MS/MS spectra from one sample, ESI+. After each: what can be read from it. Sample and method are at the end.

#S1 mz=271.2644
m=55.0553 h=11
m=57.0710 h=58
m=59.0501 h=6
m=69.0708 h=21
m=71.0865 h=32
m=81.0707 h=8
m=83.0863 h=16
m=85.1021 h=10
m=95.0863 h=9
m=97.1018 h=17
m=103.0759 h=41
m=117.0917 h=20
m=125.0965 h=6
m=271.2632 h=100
C17H35O2+; most likely C17H34O2 as [M+H]+. No structure assigned. Likely class: Fatty Acyls. Retention time: 27.3 min.
Chance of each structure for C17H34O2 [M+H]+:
0.38 Methyl hexadecanoate, CCCCCCCCCCCCCCCC(=O)OC
0.62 not listed
Fragment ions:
m/z 55.0553 C4H7+
m/z 57.0710 C4H9+
m/z 59.0501 C3H7O+
m/z 69.0708 C5H9+
m/z 71.0865 C5H11+
m/z 81.0707 C6H9+
m/z 83.0863 C6H11+
m/z 85.1021 C6H13+
m/z 95.0863 C7H11+
m/z 97.1018 C7H13+
m/z 103.0759 C5H11O2+
m/z 117.0917 C6H13O2+
m/z 125.0965 C8H13O+
m/z 271.2632 C17H35O2+ (precursor)

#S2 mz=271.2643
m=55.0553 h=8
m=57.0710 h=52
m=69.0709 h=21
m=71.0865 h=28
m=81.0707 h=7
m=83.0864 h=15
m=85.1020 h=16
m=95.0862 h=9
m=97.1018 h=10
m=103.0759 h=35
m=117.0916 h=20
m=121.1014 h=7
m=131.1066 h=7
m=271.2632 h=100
C17H35O2+; most likely C17H34O2 as [M+H]+. No structure assigned. Retention time: 27.3 min.
Chance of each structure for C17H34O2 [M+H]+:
0.38 Methyl hexadecanoate, CCCCCCCCCCCCCCCC(=O)OC
0.62 not listed
Fragment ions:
m/z 55.0553 C4H7+
m/z 57.0710 C4H9+
m/z 69.0709 C5H9+
m/z 71.0865 C5H11+
m/z 81.0707 C6H9+
m/z 83.0864 C6H11+
m/z 85.1020 C6H13+
m/z 95.0862 C7H11+
m/z 97.1018 C7H13+
m/z 103.0759 C5H11O2+
m/z 117.0916 C6H13O2+
m/z 121.1014 C9H13+
m/z 131.1066 C7H15O2+
m/z 271.2632 C17H35O2+ (precursor)

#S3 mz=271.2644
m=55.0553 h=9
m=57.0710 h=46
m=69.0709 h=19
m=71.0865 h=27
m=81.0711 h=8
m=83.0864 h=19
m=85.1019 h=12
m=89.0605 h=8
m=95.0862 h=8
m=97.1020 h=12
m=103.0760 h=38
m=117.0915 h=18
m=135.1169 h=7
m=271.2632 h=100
C17H35O2+; most likely C17H34O2 as [M+H]+. No structure assigned. Retention time: 27.4 min.
Chance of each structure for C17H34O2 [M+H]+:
0.38 Methyl hexadecanoate, CCCCCCCCCCCCCCCC(=O)OC
0.62 not listed
Fragment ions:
m/z 55.0553 C4H7+
m/z 57.0710 C4H9+
m/z 69.0709 C5H9+
m/z 71.0865 C5H11+
m/z 81.0711 C6H9+
m/z 83.0864 C6H11+
m/z 85.1019 C6H13+
m/z 95.0862 C7H11+
m/z 97.1020 C7H13+
m/z 103.0760 C5H11O2+
m/z 117.0915 C6H13O2+
m/z 135.1169 C10H15+
m/z 271.2632 C17H35O2+ (precursor)

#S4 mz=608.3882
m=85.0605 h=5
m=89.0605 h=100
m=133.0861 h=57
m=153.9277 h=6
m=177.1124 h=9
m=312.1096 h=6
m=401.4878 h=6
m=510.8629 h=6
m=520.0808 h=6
C26H54O14, seen as [M+NH4]+; assigned to HO-PEG13-OH, OCCOCCOCCOCCOCCOCCOCCOCCOCCOCCOCCOCCOCCO. Retention time: 27.4 min.
Chance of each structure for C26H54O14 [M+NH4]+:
0.94 HO-PEG13-OH, OCCOCCOCCOCCOCCOCCOCCOCCOCCOCCOCCOCCOCCO
0.06 not listed
Fragment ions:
m/z 89.0605 C4H9O2+ (piece *CCOCCO)
m/z 133.0861 C6H13O3+ (piece *CCOCCOCCO)
m/z 177.1124 C8H17O4+ (piece *CCOCCOCCOCCO)
m/z 312.1096 C14H18NO7+

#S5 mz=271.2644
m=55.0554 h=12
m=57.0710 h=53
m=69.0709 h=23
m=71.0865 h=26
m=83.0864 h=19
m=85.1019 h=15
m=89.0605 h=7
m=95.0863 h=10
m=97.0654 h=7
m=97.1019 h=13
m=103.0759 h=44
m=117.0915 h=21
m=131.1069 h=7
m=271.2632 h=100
C17H35O2+; most likely C17H34O2 as [M+H]+. No structure assigned. Retention time: 27.4 min.
Chance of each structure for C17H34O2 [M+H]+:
0.38 Methyl hexadecanoate, CCCCCCCCCCCCCCCC(=O)OC
0.62 not listed
Fragment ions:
m/z 55.0554 C4H7+
m/z 57.0710 C4H9+
m/z 69.0709 C5H9+
m/z 71.0865 C5H11+
m/z 83.0864 C6H11+
m/z 85.1019 C6H13+
m/z 95.0863 C7H11+
m/z 97.0654 C6H9O+
m/z 97.1019 C7H13+
m/z 103.0759 C5H11O2+
m/z 117.0915 C6H13O2+
m/z 131.1069 C7H15O2+
m/z 271.2632 C17H35O2+ (precursor)

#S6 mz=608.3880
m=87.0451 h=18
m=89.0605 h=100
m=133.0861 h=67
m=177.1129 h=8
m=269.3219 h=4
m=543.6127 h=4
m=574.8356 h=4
C26H54O14, seen as [M+NH4]+; assigned to HO-PEG13-OH, OCCOCCOCCOCCOCCOCCOCCOCCOCCOCCOCCOCCOCCO. Likely class: Organooxygen compounds. Retention time: 27.4 min.
Chance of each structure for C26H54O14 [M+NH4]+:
0.97 HO-PEG13-OH, OCCOCCOCCOCCOCCOCCOCCOCCOCCOCCOCCOCCOCCO
0.03 not listed
Fragment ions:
m/z 87.0451 C4H7O2+
m/z 89.0605 C4H9O2+ (piece *CCOCCO)
m/z 133.0861 C6H13O3+ (piece *CCOCCOCCO)
m/z 177.1129 C8H17O4+ (piece *CCOCCOCCOCCO)
m/z 269.3219 C19H41+

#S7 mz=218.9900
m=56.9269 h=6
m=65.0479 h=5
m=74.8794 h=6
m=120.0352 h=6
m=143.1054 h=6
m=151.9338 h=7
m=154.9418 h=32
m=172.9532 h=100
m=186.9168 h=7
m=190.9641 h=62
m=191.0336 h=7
No confident match or formula. Retention time: 27.5 min.

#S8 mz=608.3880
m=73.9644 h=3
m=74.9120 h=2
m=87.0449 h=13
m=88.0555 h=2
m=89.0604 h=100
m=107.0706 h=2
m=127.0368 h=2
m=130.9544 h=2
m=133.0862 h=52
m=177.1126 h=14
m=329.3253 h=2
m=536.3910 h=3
C26H54O14, seen as [M+NH4]+; assigned to HO-PEG13-OH, OCCOCCOCCOCCOCCOCCOCCOCCOCCOCCOCCOCCOCCO. Retention time: 27.5 min.
Chance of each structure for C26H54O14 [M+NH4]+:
0.96 HO-PEG13-OH, OCCOCCOCCOCCOCCOCCOCCOCCOCCOCCOCCOCCOCCO
0.04 not listed
Fragment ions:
m/z 87.0449 C4H7O2+
m/z 89.0604 C4H9O2+ (piece *CCOCCO)
m/z 133.0862 C6H13O3+ (piece *CCOCCOCCO)
m/z 177.1126 C8H17O4+ (piece *CCOCCOCCOCCO)

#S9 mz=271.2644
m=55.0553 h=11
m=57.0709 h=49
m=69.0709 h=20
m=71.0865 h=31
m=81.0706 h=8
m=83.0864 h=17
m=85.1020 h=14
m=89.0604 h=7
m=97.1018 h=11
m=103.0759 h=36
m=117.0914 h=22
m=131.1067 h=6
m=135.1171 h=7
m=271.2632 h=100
C17H35O2+; most likely C17H34O2 as [M+H]+. No structure assigned. Retention time: 27.6 min.
Chance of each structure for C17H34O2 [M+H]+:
0.38 Methyl hexadecanoate, CCCCCCCCCCCCCCCC(=O)OC
0.62 not listed
Fragment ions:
m/z 55.0553 C4H7+
m/z 57.0709 C4H9+
m/z 69.0709 C5H9+
m/z 71.0865 C5H11+
m/z 81.0706 C6H9+
m/z 83.0864 C6H11+
m/z 85.1020 C6H13+
m/z 97.1018 C7H13+
m/z 103.0759 C5H11O2+
m/z 117.0914 C6H13O2+
m/z 131.1067 C7H15O2+
m/z 135.1171 C10H15+
m/z 271.2632 C17H35O2+ (precursor)

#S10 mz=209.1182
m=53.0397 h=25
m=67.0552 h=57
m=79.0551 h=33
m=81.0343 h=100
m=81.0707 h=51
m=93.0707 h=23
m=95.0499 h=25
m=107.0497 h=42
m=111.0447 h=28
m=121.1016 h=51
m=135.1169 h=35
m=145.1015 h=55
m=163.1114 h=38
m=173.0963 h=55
Ion formula C12H17O3+; adduct and structure open. Retention time: 27.6 min.
Fragment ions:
m/z 53.0397 C4H5+
m/z 67.0552 C5H7+
m/z 79.0551 C6H7+
m/z 81.0343 C5H5O+
m/z 81.0707 C6H9+
m/z 93.0707 C7H9+
m/z 95.0499 C6H7O+
m/z 107.0497 C7H7O+
m/z 111.0447 C6H7O2+
m/z 121.1016 C9H13+
m/z 135.1169 C10H15+
m/z 145.1015 C11H13+
m/z 173.0963 C12H13O+

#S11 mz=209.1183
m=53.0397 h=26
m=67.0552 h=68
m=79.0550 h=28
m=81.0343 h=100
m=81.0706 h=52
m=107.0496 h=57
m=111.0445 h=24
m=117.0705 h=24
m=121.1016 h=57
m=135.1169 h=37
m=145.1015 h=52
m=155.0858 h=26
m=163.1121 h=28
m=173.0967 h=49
Ion formula C12H17O3+; adduct and structure open. Retention time: 27.6 min.
Fragment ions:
m/z 53.0397 C4H5+
m/z 67.0552 C5H7+
m/z 79.0550 C6H7+
m/z 81.0343 C5H5O+
m/z 81.0706 C6H9+
m/z 107.0496 C7H7O+
m/z 111.0445 C6H7O2+
m/z 117.0705 C9H9+
m/z 121.1016 C9H13+
m/z 135.1169 C10H15+
m/z 145.1015 C11H13+
m/z 155.0858 C12H11+
m/z 163.1121 C11H15O+
m/z 173.0967 C12H13O+

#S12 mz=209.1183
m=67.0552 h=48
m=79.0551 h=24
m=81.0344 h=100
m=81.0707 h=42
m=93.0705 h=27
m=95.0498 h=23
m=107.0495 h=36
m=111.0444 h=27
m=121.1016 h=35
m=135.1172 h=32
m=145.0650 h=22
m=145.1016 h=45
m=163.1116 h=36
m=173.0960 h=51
Ion formula C12H17O3+; adduct and structure open. Retention time: 27.7 min.
Fragment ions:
m/z 67.0552 C5H7+
m/z 79.0551 C6H7+
m/z 81.0344 C5H5O+
m/z 81.0707 C6H9+
m/z 93.0705 C7H9+
m/z 95.0498 C6H7O+
m/z 107.0495 C7H7O+
m/z 111.0444 C6H7O2+
m/z 121.1016 C9H13+
m/z 135.1172 C10H15+
m/z 145.0650 C10H9O+
m/z 145.1016 C11H13+

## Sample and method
Organism: Streptomyces coelicolor
Mass spectrometer: Diones UltiMate 3000
Preparation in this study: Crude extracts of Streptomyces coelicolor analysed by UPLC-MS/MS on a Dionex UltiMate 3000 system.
Study: Streptomyces data August 2019
